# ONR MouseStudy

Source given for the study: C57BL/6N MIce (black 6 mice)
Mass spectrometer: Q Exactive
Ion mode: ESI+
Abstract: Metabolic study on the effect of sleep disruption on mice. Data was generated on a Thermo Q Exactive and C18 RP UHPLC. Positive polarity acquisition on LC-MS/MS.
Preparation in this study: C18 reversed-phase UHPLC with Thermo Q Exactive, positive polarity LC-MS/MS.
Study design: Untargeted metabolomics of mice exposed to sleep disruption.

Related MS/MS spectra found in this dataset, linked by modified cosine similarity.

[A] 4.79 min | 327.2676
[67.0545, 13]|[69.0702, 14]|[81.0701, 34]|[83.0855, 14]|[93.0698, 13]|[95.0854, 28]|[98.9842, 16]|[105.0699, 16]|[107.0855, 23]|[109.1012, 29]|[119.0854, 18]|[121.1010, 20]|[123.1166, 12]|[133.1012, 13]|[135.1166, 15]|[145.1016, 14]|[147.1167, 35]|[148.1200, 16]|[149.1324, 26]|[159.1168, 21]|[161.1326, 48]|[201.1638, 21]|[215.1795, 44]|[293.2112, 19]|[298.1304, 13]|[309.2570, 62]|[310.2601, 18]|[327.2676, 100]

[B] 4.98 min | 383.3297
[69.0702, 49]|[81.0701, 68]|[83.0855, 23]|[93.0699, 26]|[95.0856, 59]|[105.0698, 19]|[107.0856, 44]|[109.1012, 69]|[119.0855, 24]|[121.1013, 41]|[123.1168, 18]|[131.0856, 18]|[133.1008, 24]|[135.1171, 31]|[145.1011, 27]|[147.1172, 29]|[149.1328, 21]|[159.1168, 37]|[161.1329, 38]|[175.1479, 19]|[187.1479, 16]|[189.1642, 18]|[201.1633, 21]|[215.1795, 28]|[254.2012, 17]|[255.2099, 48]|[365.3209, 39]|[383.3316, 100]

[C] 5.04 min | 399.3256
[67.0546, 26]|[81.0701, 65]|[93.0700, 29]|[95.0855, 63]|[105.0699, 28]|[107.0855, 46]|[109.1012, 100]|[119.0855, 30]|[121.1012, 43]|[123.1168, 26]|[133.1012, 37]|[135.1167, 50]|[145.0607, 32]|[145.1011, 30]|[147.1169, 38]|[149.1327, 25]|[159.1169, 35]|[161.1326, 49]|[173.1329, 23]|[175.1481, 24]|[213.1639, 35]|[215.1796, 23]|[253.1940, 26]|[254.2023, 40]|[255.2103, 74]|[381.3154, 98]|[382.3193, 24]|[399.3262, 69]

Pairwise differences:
C - B: 15.9959 (+O)
B - A: 56.0620 (+C4H8)

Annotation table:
B: 24-oxocholesterol (LMST01010133), C27H44O2, [M+H-H2O]+, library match (level 2). SMILES CC(C)C(=O)CCC(C)C1CCC2C3CC=C4CC(O)CCC4(C)C3CCC12C
C: The ion is C27H43O2+.
A: The ion is C23H35O+.
